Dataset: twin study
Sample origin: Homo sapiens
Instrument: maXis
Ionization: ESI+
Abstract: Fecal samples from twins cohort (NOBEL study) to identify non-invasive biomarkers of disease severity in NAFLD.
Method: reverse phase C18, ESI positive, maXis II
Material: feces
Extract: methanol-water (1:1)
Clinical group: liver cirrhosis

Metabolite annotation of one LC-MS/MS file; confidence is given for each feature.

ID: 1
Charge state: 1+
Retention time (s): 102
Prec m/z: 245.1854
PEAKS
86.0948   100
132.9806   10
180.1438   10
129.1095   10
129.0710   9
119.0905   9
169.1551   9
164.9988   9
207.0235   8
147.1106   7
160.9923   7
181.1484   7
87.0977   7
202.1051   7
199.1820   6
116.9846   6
Peaks explained: 147.1106 C6H15N2O2+, 86.0948 C5H12N+. Likely formula C12H24N2O3 ([M+H]+, ion C12H25N2O3+). Likely class: Carboxylic acids and derivatives. (p = 0.91).
Possible structures for C12H24N2O3 [M+H]+ (probability): H-Leu-Ile-OH, CCC(C)C(NC(=O)C(N)CC(C)C)C(=O)O (13%) | other (87%)

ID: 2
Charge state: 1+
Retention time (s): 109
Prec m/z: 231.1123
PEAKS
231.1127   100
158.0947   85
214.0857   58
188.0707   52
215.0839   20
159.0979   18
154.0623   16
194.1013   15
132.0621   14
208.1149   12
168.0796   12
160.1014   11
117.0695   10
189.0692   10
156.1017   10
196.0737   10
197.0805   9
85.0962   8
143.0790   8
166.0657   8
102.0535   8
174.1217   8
Peaks explained: 214.0857 C13H12NO2+, 158.0947 C11H12N+. The ion is C13H15N2O2+. (p = 0.99)

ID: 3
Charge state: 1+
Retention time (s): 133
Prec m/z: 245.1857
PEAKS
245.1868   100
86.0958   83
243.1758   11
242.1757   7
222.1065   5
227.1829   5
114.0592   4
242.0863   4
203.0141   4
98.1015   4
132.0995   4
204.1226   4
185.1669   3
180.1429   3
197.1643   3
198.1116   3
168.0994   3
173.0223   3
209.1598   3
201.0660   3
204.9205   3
Fragments: 132.0995 C6H14NO2+, 86.0958 C5H12N+. Likely formula C12H24N2O3 ([M+H]+, ion C12H25N2O3+). Likely class: Carboxylic acids and derivatives. (p = 0.91).
Possible structures for C12H24N2O3 [M+H]+ (probability): Leucylleucine, CC(C)CC(N)C(=O)NC(CC(C)C)C(=O)O (9%) | H-Leu-Ile-OH, CCC(C)C(NC(=O)C(N)CC(C)C)C(=O)O (6%) | 2-(2-aminohexanoylamino)-4-methylpentanoic acid, CCCCC(N)C(=O)NC(CC(C)C)C(=O)O (5%) | other (80%)

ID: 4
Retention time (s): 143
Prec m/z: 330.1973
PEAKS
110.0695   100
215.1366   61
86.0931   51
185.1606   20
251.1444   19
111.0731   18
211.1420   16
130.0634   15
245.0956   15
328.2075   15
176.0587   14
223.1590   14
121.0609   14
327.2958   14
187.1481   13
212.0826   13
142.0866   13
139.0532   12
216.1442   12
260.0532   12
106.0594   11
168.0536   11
Not annotated.

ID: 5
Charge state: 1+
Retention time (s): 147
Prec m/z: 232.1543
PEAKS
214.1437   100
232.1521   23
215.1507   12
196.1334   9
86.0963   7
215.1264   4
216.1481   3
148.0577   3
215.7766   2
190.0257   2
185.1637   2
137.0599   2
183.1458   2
Fragment formulas: 214.1437 C11H20NO3+, 196.1334 C11H18NO2+, 86.0963 C5H12N+. The ion is C11H22NO4+. (p = 0.93)

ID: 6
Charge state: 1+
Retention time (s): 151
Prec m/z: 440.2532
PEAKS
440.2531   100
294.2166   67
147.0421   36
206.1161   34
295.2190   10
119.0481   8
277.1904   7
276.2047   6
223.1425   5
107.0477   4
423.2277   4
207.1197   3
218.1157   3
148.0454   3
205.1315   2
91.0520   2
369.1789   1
Assigned ions: 206.1161 C12H16NO2+, 147.0421 C9H7O2+. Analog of Dicoumaroyl Spermidine (O=C(C=Cc1ccc(O)cc1)NCCCCNCCCNC(=O)C=Cc1ccc(O)cc1); mass difference +2.0157, +H2. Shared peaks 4, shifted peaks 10. Likely C25H33N3O4, observed as [M+H]+. Suggests two more hydrogens (a reduced form). Treat the relationship as a lead only.

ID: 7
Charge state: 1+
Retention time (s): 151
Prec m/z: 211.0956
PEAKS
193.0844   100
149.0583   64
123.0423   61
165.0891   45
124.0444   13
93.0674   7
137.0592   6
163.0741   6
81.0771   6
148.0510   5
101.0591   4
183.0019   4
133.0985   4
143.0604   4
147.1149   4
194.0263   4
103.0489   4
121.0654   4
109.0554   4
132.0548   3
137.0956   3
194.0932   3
Fragments: 193.0844 C11H13O3+, 165.0891 C10H13O2+, 163.0741 C10H11O2+, 149.0583 C9H9O2+, 137.0592 C8H9O2+, 123.0423 C7H7O2+. Likely formula C11H14O4 ([M+H]+, ion C11H15O4+). (p = 0.97).
Possible structures for C11H14O4 [M+H]+ (probability): O=C(O)CCCCc1cc(O)cc(O)c1 (42%) | 5-34DiHydroxyPhenylValeric acid, O=C(O)CCCCc1ccc(O)c(O)c1 (8%) | other (50%)

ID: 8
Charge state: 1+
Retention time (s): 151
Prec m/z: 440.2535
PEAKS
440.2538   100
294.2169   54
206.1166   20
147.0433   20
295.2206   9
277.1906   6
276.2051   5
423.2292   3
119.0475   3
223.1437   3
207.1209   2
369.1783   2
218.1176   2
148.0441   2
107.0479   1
Assigned ions: 276.2051 C16H26N3O+, 223.1437 C12H19N2O2+, 206.1166 C12H16NO2+, 147.0433 C9H7O2+, 119.0475 C8H7O+. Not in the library, but it fragments like Dicoumaroyl Spermidine (O=C(C=Cc1ccc(O)cc1)NCCCCNCCCNC(=O)C=Cc1ccc(O)cc1) offset by +2.0157 = +H2. (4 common, 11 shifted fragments) Ion C25H34N3O4+, neutral C25H33N3O4. Suggests two more hydrogens (a reduced form). The scaffold is a hypothesis.

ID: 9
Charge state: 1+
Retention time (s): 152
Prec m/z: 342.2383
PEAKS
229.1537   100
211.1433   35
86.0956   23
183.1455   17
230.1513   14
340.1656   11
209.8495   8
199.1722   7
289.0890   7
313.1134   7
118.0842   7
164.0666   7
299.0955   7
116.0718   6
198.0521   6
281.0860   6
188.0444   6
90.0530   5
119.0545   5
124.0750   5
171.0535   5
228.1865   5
Peaks explained: 229.1537 C11H21N2O3+, 211.1433 C11H19N2O2+, 118.0842 C5H12NO2+, 86.0956 C5H12N+. Likely formula C17H31N3O4 ([M+H]+, ion C17H32N3O4+). (p = 0.96).
Possible structures for C17H31N3O4 [M+H]+ (probability): diprotin A, CCC(C)C(N)C(=O)N1CCCC1C(=O)NC(C(=O)O)C(C)CC (30%) | Leu-Pro-Ile, CCC(C)C(NC(=O)C1CCCN1C(=O)C(N)CC(C)C)C(=O)O (8%) | Ile-Pro-Leu, CCC(C)C(N)C(=O)N1CCCC1C(=O)NC(CC(C)C)C(=O)O (5%) | other (57%)

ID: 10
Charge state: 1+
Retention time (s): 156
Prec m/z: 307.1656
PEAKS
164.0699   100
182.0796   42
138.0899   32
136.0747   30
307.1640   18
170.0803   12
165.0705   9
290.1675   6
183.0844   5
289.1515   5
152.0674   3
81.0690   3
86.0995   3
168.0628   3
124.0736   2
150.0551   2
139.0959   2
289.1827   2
Main product ions: 182.0796 C9H12NO3+, 164.0699 C9H10NO2+. The ion is C16H23N2O4+. (p = 0.99)

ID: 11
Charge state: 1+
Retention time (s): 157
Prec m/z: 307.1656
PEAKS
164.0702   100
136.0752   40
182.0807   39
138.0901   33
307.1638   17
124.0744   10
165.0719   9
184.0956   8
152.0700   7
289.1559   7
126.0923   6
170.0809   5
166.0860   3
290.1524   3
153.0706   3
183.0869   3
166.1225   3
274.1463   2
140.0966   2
Fragments: 182.0807 C9H12NO3+, 164.0702 C9H10NO2+, 138.0901 C8H12NO+, 136.0752 C8H10NO+. The ion is C16H23N2O4+. (p = 0.99)

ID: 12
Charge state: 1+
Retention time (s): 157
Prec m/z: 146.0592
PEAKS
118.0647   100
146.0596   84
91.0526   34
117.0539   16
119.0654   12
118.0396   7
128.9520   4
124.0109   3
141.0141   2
Assigned ions: 118.0647 C8H8N+, 91.0526 C7H7+. The ion is C9H8NO+. (p = 1.00)

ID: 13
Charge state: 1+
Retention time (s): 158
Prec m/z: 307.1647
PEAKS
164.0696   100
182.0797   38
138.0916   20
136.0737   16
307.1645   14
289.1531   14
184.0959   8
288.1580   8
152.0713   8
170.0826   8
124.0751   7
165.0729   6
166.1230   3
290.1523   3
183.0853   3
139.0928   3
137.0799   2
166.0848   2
Peaks explained: 182.0797 C9H12NO3+, 164.0696 C9H10NO2+, 138.0916 C8H12NO+, 136.0737 C8H10NO+. The ion is C16H23N2O4+. (p = 0.99)

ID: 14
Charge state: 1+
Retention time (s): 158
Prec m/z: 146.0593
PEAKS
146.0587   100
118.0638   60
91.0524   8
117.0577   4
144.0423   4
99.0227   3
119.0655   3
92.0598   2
Main product ions: 118.0638 C8H8N+, 91.0524 C7H7+. The ion is C9H8NO+. (p = 1.00)

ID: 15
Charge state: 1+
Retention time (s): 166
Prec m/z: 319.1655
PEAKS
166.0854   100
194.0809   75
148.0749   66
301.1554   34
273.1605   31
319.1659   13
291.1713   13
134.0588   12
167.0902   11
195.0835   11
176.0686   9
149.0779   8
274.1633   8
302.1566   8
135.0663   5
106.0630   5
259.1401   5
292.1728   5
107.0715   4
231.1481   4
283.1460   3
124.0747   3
Main product ions: 301.1554 C17H21N2O3+, 194.0809 C10H12NO3+, 166.0854 C9H12NO2+, 148.0749 C9H10NO+. Likely formula C17H22N2O4 ([M+H]+, ion C17H23N2O4+). (p = 0.96)

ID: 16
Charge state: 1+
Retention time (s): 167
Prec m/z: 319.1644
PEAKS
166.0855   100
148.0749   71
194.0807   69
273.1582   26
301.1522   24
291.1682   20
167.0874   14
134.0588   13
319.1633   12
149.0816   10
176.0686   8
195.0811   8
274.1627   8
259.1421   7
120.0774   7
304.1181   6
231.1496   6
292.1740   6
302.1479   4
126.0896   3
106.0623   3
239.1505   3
Fragments: 273.1582 C16H21N2O2+, 194.0807 C10H12NO3+, 166.0855 C9H12NO2+, 148.0749 C9H10NO+. Likely formula C17H22N2O4 ([M+H]+, ion C17H23N2O4+). (p = 0.94)

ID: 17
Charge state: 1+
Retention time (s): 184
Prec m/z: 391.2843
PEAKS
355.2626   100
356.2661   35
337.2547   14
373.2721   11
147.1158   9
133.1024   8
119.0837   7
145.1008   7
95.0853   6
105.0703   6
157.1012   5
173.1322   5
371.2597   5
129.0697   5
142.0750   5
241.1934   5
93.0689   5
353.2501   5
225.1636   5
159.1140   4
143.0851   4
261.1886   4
Fragments: 373.2721 C24H37O3+, 355.2626 C24H35O2+, 147.1158 C11H15+, 119.0837 C9H11+. The ion is C24H39O4+. Likely class: Steroids and steroid derivatives. (p = 1.00)

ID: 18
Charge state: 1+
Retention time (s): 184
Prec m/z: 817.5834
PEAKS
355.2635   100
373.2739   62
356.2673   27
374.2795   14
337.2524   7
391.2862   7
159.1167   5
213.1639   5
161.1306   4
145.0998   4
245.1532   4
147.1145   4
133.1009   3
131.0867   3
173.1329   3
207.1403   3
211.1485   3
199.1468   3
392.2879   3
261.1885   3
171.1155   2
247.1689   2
Assigned ions: 373.2739 C24H37O3+, 355.2635 C24H35O2+, 337.2524 C24H33O+. The ion is C48H81O10+. Likely class: Steroids and steroid derivatives. (p = 1.00).
Possible structures for C24H40O5 [2M+H]+ (probability): cholic acid, CC(CCC(=O)O)C1CCC2C3C(O)CC4CC(O)CCC4(C)C3CC(O)C12C (30%) | other (70%)

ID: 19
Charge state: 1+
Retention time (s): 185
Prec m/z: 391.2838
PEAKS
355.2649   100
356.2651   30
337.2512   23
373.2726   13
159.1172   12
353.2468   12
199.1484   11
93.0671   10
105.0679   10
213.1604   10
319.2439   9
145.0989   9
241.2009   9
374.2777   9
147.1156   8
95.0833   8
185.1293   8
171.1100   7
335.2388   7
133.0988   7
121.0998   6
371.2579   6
Main product ions: 373.2726 C24H37O3+, 355.2649 C24H35O2+, 337.2512 C24H33O+, 199.1484 C15H19+, 159.1172 C12H15+, 105.0679 C8H9+. The ion is C24H39O4+. Likely class: Steroids and steroid derivatives. (p = 1.00)

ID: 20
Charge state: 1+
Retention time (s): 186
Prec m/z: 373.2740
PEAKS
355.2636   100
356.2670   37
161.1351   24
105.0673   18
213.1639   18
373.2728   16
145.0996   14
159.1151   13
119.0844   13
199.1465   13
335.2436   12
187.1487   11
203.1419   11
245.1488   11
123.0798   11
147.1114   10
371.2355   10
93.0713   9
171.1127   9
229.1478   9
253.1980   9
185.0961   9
Fragments: 355.2636 C24H35O2+, 213.1639 C16H21+. The ion is C24H37O3+. Likely class: Steroids and steroid derivatives. May be an in-source fragment. (p = 0.98)
